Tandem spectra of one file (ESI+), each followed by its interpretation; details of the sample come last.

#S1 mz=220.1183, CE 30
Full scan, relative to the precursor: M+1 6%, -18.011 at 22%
Masse 220.118, Int. 55 <C9H18NO5+ (precursor)> / Masse 217.846, Int. 4 / Masse 217.826, Int. 3 / Masse 203.110, Int. 8 / Masse 202.108, Int. 58 <C9H16NO4+ (loss of H2O)> / Masse 184.097, Int. 39 <C9H14NO3+ (loss of 2 H2O)> / Masse 174.091, Int. 8 / Masse 142.086, Int. 8 <C7H12NO2+ (loss of C2H6O3)> / Masse 142.004, Int. 4 / Masse 141.000, Int. 3 / Masse 124.076, Int. 14 <C7H10NO+ (loss of C2H8O4)> / Masse 116.034, Int. 19 <C4H6NO3+ from *C(=O)NCCC(=O)O> / Masse 103.075, Int. 4 <C5H11O2+ from *C(O)C(C)(C)CO> / Masse 98.024, Int. 10 <C4H4NO2+> / Masse 96.052, Int. 2 / Masse 95.049, Int. 9 <C6H7O+> / Masse 90.055, Int. 100 <C3H8NO2+> / Masse 87.080, Int. 2 <C5H11O+> / Masse 72.044, Int. 8 <C3H6NO+> / Masse 69.070, Int. 3 <C5H9+> / Masse 59.049, Int. 2
-> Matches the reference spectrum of pantothenic acid. Formula C9H17NO5, ion [M+H]+, structure C(O)C(C)(C)C(O)C(=O)NCCC(=O)O. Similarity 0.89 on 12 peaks. Observed at 239 s.

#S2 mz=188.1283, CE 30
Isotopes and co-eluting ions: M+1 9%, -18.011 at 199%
Masse 171.101, Int. 3 / Masse 170.118, Int. 100 <C9H16NO2+ (loss of H2O)> / Masse 170.082, Int. 2 / Masse 153.091, Int. 17 <C9H13O2+ (loss of H2O + NH3)> / Masse 152.107, Int. 6 <C9H14NO+ (loss of 2 H2O)> / Masse 142.123, Int. 21 <C8H16NO+ (loss of CH2O2)> / Masse 135.080, Int. 20 <C9H11O+ (loss of 2 H2O + NH3)> / Masse 125.096, Int. 29 <C8H13O+ (loss of CH5NO2)> / Masse 124.112, Int. 13 <C8H14N+ (loss of CH2O2 + H2O)> / Masse 107.086, Int. 22 <C8H11+ (loss of CH7NO3)> / Masse 97.101, Int. 18 <C7H13+ (loss of C2H5NO3)> / Masse 93.070, Int. 2 / Masse 83.086, Int. 9 <C6H11+> / Masse 79.054, Int. 5 <C6H7+> / Masse 67.054, Int. 4 / Masse 65.006, Int. 2 / Masse 55.055, Int. 2
-> C9H18NO3+; most likely C9H17NO3 as [M+H]+. No structure assigned. Likely class: Fatty Acyls. Confidence 0.98. Observed at 241 s.
Candidates for C9H17NO3 [M+H]+, with the chance of each: 0.35 9-amino-9-oxononanoic acid, NC(=O)CCCCCCCC(=O)O; 0.07 8-amino-7-oxononanoic acid, CC(N)C(=O)CCCCCC(=O)O; 0.05 8-amino-2-methyl-8-oxooctanoic acid, CC(CCCCCC(N)=O)C(=O)O; 0.53 other

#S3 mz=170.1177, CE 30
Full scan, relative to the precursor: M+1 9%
Masse 170.117, Int. 86 <C9H16NO2+ (precursor)> / Masse 153.091, Int. 25 <C9H13O2+ (loss of NH3)> / Masse 152.107, Int. 9 <C9H14NO+ (loss of H2O)> / Masse 152.071, Int. 6 / Masse 142.123, Int. 46 <C8H16NO+ (loss of CO)> / Masse 135.081, Int. 48 <C9H11O+ (loss of H2O + NH3)> / Masse 125.096, Int. 100 <C8H13O+ (loss of CH3NO)> / Masse 124.112, Int. 44 <C8H14N+ (loss of CH2O2)> / Masse 117.070, Int. 4 / Masse 111.080, Int. 4 / Masse 109.101, Int. 12 <C8H13+ (loss of CH3NO2)> / Masse 107.086, Int. 83 <C8H11+ (loss of CH5NO2)> / Masse 100.112, Int. 11 <C6H14N+ (loss of C3H2O2)> / Masse 100.076, Int. 7 <C5H10NO+ (loss of C4H6O)> / Masse 97.101, Int. 100 <C7H13+ (loss of C2H3NO2)> / Masse 93.070, Int. 19 <C7H9+ (loss of C2H7NO2)> / Masse 86.060, Int. 12 <C4H8NO+ (loss of C5H8O)> / Masse 83.086, Int. 69 <C6H11+ (loss of C3H5NO2)> / Masse 83.049, Int. 3 / Masse 81.070, Int. 11 <C6H9+ (loss of C3H7NO2)> / Masse 79.054, Int. 28 <C6H7+ (loss of C3H9NO2)> / Masse 69.070, Int. 5 <C5H9+> / Masse 69.034, Int. 9 <C4H5O+> / Masse 67.054, Int. 24 <C5H7+> / Masse 58.065, Int. 3 / Masse 57.070, Int. 10 <C4H9+> / Masse 55.055, Int. 34 <C4H7+> / Masse 55.018, Int. 6 <C3H3O+>
-> The ion is C9H16NO2+. Confidence 1.00. Observed at 240 s.

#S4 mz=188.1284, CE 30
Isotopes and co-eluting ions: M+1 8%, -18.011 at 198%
Masse 171.101, Int. 2 / Masse 170.118, Int. 100 <C9H16NO2+ (loss of H2O)> / Masse 153.091, Int. 18 <C9H13O2+ (loss of H2O + NH3)> / Masse 152.107, Int. 5 <C9H14NO+ (loss of 2 H2O)> / Masse 142.123, Int. 23 <C8H16NO+ (loss of CH2O2)> / Masse 135.081, Int. 19 <C9H11O+ (loss of 2 H2O + NH3)> / Masse 125.096, Int. 29 <C8H13O+ (loss of CH5NO2)> / Masse 124.112, Int. 14 <C8H14N+ (loss of CH2O2 + H2O)> / Masse 109.101, Int. 2 / Masse 107.086, Int. 23 <C8H11+ (loss of CH7NO3)> / Masse 97.101, Int. 18 <C7H13+ (loss of C2H5NO3)> / Masse 93.070, Int. 3 / Masse 83.086, Int. 8 <C6H11+> / Masse 81.070, Int. 3 / Masse 79.054, Int. 5 <C6H7+> / Masse 67.054, Int. 3 / Masse 55.055, Int. 4 <C4H7+>
-> C9H18NO3+; most likely C9H17NO3 as [M+H]+. No structure assigned. Confidence 0.98. Observed at 237 s.
Candidates for C9H17NO3 [M+H]+, with the chance of each: 0.35 9-amino-9-oxononanoic acid, NC(=O)CCCCCCCC(=O)O; 0.07 8-amino-7-oxononanoic acid, CC(N)C(=O)CCCCCC(=O)O; 0.05 8-amino-2-methyl-8-oxooctanoic acid, CC(CCCCCC(N)=O)C(=O)O; 0.53 other

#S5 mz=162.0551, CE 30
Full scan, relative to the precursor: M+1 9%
Masse 162.055, Int. 68 <C9H8NO2+ (precursor)> / Masse 144.045, Int. 11 <C9H6NO+ (loss of H2O)> / Masse 134.060, Int. 2 <C8H8NO+ (loss of CO)> / Masse 118.065, Int. 100 <C8H8N+ (loss of CO2)> / Masse 116.050, Int. 3 <C8H6N+ (loss of CH2O2)> / Masse 91.054, Int. 2 <C7H7+ (loss of C2HNO2)>
-> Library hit: Indole-3-carboxylic acid; C9H7NO2; [M+H]+; O=C(O)c1c[nH]c2ccccc12. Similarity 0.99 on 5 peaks. Observed at 240 s.

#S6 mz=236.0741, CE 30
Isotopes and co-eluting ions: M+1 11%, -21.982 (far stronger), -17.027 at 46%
Masse 219.048, Int. 100 <C12H11O2S+ (loss of NH3)> / Masse 141.001, Int. 12 <C6H5O2S+ (loss of C6H9N)> / Masse 115.076, Int. 18 <C6H11O2+>
-> The ion is C12H14NO2S+. Confidence 0.97. Observed at 240 s.

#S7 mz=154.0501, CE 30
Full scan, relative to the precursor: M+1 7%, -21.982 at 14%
Masse 154.050, Int. 100 <C7H8NO3+ (precursor)> / Masse 126.055, Int. 39 <C6H8NO2+ (loss of CO)>
-> C7H8NO3+; most likely C7H7NO3 as [M+H]+. No structure assigned. Confidence 0.96. Observed at 238 s.

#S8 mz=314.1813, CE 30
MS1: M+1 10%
Masse 135.102, Int. 100 <C6H15O3+> / Masse 135.066, Int. 9 <C5H11O4+> / Masse 117.091, Int. 5 <C6H13O2+> / Masse 89.060, Int. 21 <C4H9O2+> / Masse 85.029, Int. 6 <C4H5O2+> / Masse 73.065, Int. 35 <C4H9O+> / Masse 73.029, Int. 13 <C3H5O2+>
-> The ion is C12H28NO8+. Likely class: Organooxygen compounds. Confidence 1.00. Observed at 240 s.

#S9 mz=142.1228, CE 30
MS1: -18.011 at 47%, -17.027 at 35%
Masse 142.123, Int. 33 <C8H16NO+ (precursor)> / Masse 125.096, Int. 18 <C8H13O+ (loss of NH3)> / Masse 114.092, Int. 21 <C6H12NO+ (loss of C2H4)> / Masse 97.101, Int. 38 <C7H13+ (loss of CH3NO)> / Masse 96.081, Int. 23 <C6H10N+ (loss of C2H6O)> / Masse 96.052, Int. 19 / Masse 83.086, Int. 39 <C6H11+ (loss of C2H5NO)> / Masse 70.065, Int. 100 <C4H8N+ (loss of C4H8O)> / Masse 55.055, Int. 35 <C4H7+ (loss of C4H9NO)>
-> The ion is C8H16NO+. Confidence 1.00. Observed at 239 s.

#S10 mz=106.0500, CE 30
Masse 106.050, Int. 4 <C3H8NO3+ (precursor)> / Masse 88.040, Int. 8 <C3H6NO2+ (loss of H2O)> / Masse 87.102, Int. 4 / Masse 64.927, Int. 93 / Masse 60.045, Int. 100 <C2H6NO+ (loss of CH2O2)>
-> C3H8NO3+; most likely C3H7NO3 as [M+H]+. No structure assigned. Confidence 0.96. Observed at 239 s.
Candidates for C3H7NO3 [M+H]+, with the chance of each: 0.40 SERINE, NC(CO)C(=O)O; 0.60 other

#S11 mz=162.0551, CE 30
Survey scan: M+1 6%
Masse 162.055, Int. 67 <C9H8NO2+ (precursor)> / Masse 144.045, Int. 13 <C9H6NO+ (loss of H2O)> / Masse 134.060, Int. 3 <C8H8NO+ (loss of CO)> / Masse 118.065, Int. 100 <C8H8N+ (loss of CO2)> / Masse 116.050, Int. 3 <C8H6N+ (loss of CH2O2)>
-> Level 2: Indole-3-carboxylic acid | C9H7NO2 | [M+H]+ | c12ccccc1[nH]cc2C(=O)O No standard was run, so an isomer is possible. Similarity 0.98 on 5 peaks. Observed at 237 s.

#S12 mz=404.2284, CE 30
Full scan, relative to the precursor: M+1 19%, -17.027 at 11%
Masse 369.190, Int. 5 / Masse 332.321, Int. 4 / Masse 225.149, Int. 14 <C13H21O3+> / Masse 225.112, Int. 33 <C12H17O4+> / Masse 225.076, Int. 22 / Masse 207.138, Int. 100 <C13H19O2+> / Masse 207.102, Int. 7 <C12H15O3+> / Masse 207.066, Int. 84 <C11H11O4+> / Masse 189.128, Int. 76 <C13H17O+> / Masse 189.091, Int. 5 <C12H13O2+> / Masse 179.107, Int. 17 <C11H15O2+> / Masse 175.040, Int. 16 <C10H7O3+> / Masse 171.117, Int. 4 <C13H15+> / Masse 165.127, Int. 5 <C11H17O+> / Masse 163.113, Int. 6 <C11H15O+> / Masse 161.096, Int. 18 <C11H13O+> / Masse 151.076, Int. 63 <C9H11O2+> / Masse 149.096, Int. 8 <C10H13O+> / Masse 147.117, Int. 14 <C11H15+> / Masse 147.081, Int. 5 <C10H11O+> / Masse 145.101, Int. 5 <C11H13+> / Masse 133.101, Int. 7 <C10H13+> / Masse 131.086, Int. 7 <C10H11+> / Masse 123.117, Int. 46 <C9H15+> / Masse 121.101, Int. 5 <C9H13+> / Masse 109.065, Int. 24 <C7H9O+> / Masse 85.029, Int. 35 <C4H5O2+> / Masse 81.070, Int. 4 <C6H9+>
-> C19H34NO8+; most likely C19H30O8 as [M+NH4]+. No structure assigned. Confidence 0.98. Observed at 238 s.

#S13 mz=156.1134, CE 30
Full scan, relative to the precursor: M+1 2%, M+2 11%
Masse 156.114, Int. 16 <C7H14N3O+ (precursor)> / Masse 139.076, Int. 9 / Masse 138.091, Int. 3 / Masse 128.107, Int. 7 / Masse 112.076, Int. 6 <C6H10NO+ (loss of CH4N2)> / Masse 111.092, Int. 100 <C6H11N2+ (loss of CH3NO)> / Masse 111.081, Int. 13 / Masse 110.096, Int. 4 / Masse 95.085, Int. 2 / Masse 93.070, Int. 3 / Masse 86.097, Int. 4 <C5H12N+ (loss of C2H2N2O)> / Masse 84.081, Int. 14 <C5H10N+ (loss of C2H4N2O)> / Masse 83.086, Int. 17 <C6H11+ (loss of CH3N3O)> / Masse 69.070, Int. 6 <C5H9+ (loss of C2H5N3O)> / Masse 55.055, Int. 4
-> C7H14N3O+; most likely C7H13N3O as [M+H]+. No structure assigned. Likely class: Carboxylic acids and derivatives. Confidence 0.71. Observed at 237 s.

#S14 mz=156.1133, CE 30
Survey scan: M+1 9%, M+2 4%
Masse 156.114, Int. 19 <C7H14N3O+ (precursor)> / Masse 139.075, Int. 9 / Masse 138.091, Int. 3 / Masse 128.107, Int. 7 / Masse 121.065, Int. 2 / Masse 112.076, Int. 5 <C6H10NO+ (loss of CH4N2)> / Masse 111.092, Int. 100 <C6H11N2+ (loss of CH3NO)> / Masse 111.081, Int. 14 / Masse 110.096, Int. 5 / Masse 95.086, Int. 2 / Masse 93.070, Int. 4 / Masse 86.097, Int. 3 / Masse 84.081, Int. 15 <C5H10N+ (loss of C2H4N2O)> / Masse 83.086, Int. 18 <C6H11+ (loss of CH3N3O)> / Masse 69.070, Int. 7 <C5H9+ (loss of C2H5N3O)> / Masse 67.054, Int. 2 / Masse 55.055, Int. 4 <C4H7+> / Masse 55.018, Int. 2
-> C7H14N3O+; most likely C7H13N3O as [M+H]+. No structure assigned. Likely class: Carboxylic acids and derivatives. Confidence 0.71. Observed at 241 s.

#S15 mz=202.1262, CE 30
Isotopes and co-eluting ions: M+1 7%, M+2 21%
Masse 202.126, Int. 100 <C10H20NOS+ (precursor)> / Masse 184.133, Int. 1 / Masse 184.097, Int. 4 / Masse 178.960, Int. 4 / Masse 167.070, Int. 1 / Masse 156.139, Int. 2 <C9H18NO+ (loss of CH2S)> / Masse 156.066, Int. 1 / Masse 139.075, Int. 4 / Masse 138.128, Int. 45 <C9H16N+ (loss of CH4OS)> / Masse 132.967, Int. 4 / Masse 121.102, Int. 6 <C9H13+ (loss of CH7NOS)> / Masse 114.956, Int. 4 / Masse 97.101, Int. 1 / Masse 96.081, Int. 7 <C6H10N+> / Masse 95.086, Int. 4 <C7H11+> / Masse 93.070, Int. 18 <C7H9+> / Masse 82.065, Int. 5 <C5H8N+> / Masse 81.070, Int. 4 <C6H9+> / Masse 79.054, Int. 5 <C6H7+> / Masse 72.081, Int. 1 / Masse 67.054, Int. 1 / Masse 65.006, Int. 8 <CH5OS+> / Masse 58.065, Int. 1 / Masse 55.055, Int. 2
-> 9-methanesulfinylnonanenitrile, C[S+]([O-])CCCCCCCCC#N or a close isomer (C10H19NOS, [M+H]+). Confidence 0.93. Observed at 239 s.
Candidates for C10H19NOS [M+H]+, with the chance of each: 0.47 9-methanesulfinylnonanenitrile, C[S+]([O-])CCCCCCCCC#N; 0.53 other

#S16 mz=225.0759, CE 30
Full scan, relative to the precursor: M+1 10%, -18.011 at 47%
Masse 207.138, Int. 4 / Masse 207.065, Int. 100 <C11H11O4+ (loss of H2O)> / Masse 192.042, Int. 12 <C10H8O4+•> / Masse 175.039, Int. 60 <C10H7O3+ (loss of CH6O2)> / Masse 149.097, Int. 4 / Masse 147.044, Int. 17 <C9H7O2+ coumaroyl acylium> / Masse 123.117, Int. 4 / Masse 119.049, Int. 14 <C8H7O+> / Masse 85.029, Int. 4
-> Putatively Sinapic acid (C11H12O5, [M+H]+): c1c(C=CC(=O)O)cc(OC)c(O)c1OC Stereochemistry is not determined. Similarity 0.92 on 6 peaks. May be an in-source fragment of S12. Observed at 240 s.

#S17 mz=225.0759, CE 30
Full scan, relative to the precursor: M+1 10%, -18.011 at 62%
Masse 207.138, Int. 9 / Masse 207.065, Int. 100 <C11H11O4+ (loss of H2O)> / Masse 192.042, Int. 15 <C10H8O4+•> / Masse 189.128, Int. 2 / Masse 175.039, Int. 63 <C10H7O3+ (loss of CH6O2)> / Masse 149.096, Int. 7 / Masse 147.044, Int. 22 <C9H7O2+ (loss of C2H6O3)> / Masse 123.117, Int. 20 / Masse 121.101, Int. 2 / Masse 119.049, Int. 19 <C8H7O+> / Masse 99.044, Int. 2 / Masse 91.054, Int. 6 <C7H7+> / Masse 85.028, Int. 18
-> Formula C11H12O5, ion [M+H]+. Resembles Sinapic acid (COc1cc(C=CC(=O)O)cc(OC)c1O) but not peak for peak; possibly an isomer. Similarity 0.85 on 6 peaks. Possibly an in-source product of S12. Observed at 237 s.

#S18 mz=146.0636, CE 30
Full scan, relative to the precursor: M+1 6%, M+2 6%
Masse 146.063, Int. 100 <C6H12NOS+ (precursor)> / Masse 129.036, Int. 9 <C6H9OS+ (loss of NH3)> / Masse 101.042, Int. 65 <C5H9S+ (loss of CH3NO)> / Masse 98.060, Int. 42 <C5H8NO+ (loss of CH4S)> / Masse 87.026, Int. 44 <C4H7S+ (loss of C2H5NO)> / Masse 86.060, Int. 8 <C4H8NO+ (loss of C2H4S)> / Masse 82.065, Int. 57 <C5H8N+ (loss of CH4OS)> / Masse 81.034, Int. 14 <C5H5O+ (loss of CH7NS)> / Masse 70.065, Int. 9 <C4H8N+ (loss of C2H4OS)> / Masse 65.006, Int. 14 <CH5OS+ (loss of C5H7N)> / Masse 61.011, Int. 65 <C2H5S+ (loss of C4H7NO)> / Masse 55.055, Int. 64 <C4H7+ (loss of C2H5NOS)>
-> The ion is C6H12NOS+. Confidence 1.00. Observed at 238 s.

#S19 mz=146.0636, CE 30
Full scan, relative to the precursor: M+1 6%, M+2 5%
Masse 146.063, Int. 100 <C6H12NOS+ (precursor)> / Masse 129.037, Int. 14 <C6H9OS+ (loss of NH3)> / Masse 101.042, Int. 74 <C5H9S+ (loss of CH3NO)> / Masse 98.060, Int. 56 <C5H8NO+ (loss of CH4S)> / Masse 87.027, Int. 48 <C4H7S+ (loss of C2H5NO)> / Masse 85.952, Int. 8 / Masse 82.065, Int. 72 <C5H8N+ (loss of CH4OS)> / Masse 81.034, Int. 8 <C5H5O+ (loss of CH7NS)> / Masse 78.943, Int. 7 / Masse 65.006, Int. 13 <CH5OS+ (loss of C5H7N)> / Masse 61.011, Int. 86 <C2H5S+ (loss of C4H7NO)> / Masse 55.055, Int. 72 <C4H7+ (loss of C2H5NOS)>
-> The ion is C6H12NOS+. Confidence 1.00. Observed at 242 s.

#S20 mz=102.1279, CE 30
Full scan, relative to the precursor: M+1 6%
Masse 102.128, Int. 100 <C6H16N+ (precursor)> / Masse 74.097, Int. 17 <C4H12N+ (loss of C2H4)> / Masse 72.081, Int. 3 <C4H10N+ (loss of C2H6)> / Masse 60.081, Int. 1 <C3H10N+ (loss of C3H6)> / Masse 58.066, Int. 7 <C3H8N+ (loss of C3H8)> / Masse 56.050, Int. 2
-> C6H16N+; most likely C6H15N as [M+H]+. No structure assigned. Likely class: Organonitrogen compounds. Confidence 0.92. Observed at 239 s.
Candidates for C6H15N [M+H]+, with the chance of each: 0.45 Triethylamine, CCN(CC)CC; 0.55 other

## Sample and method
Species: Arabidopsis thaliana
MS platform: Thermo Q Exactive HF hybrid Orbitrap
Material: plant tissue
Method: HILIC amide, positive mode
Study: Arabidopsis Nit1 knockout metabolomics
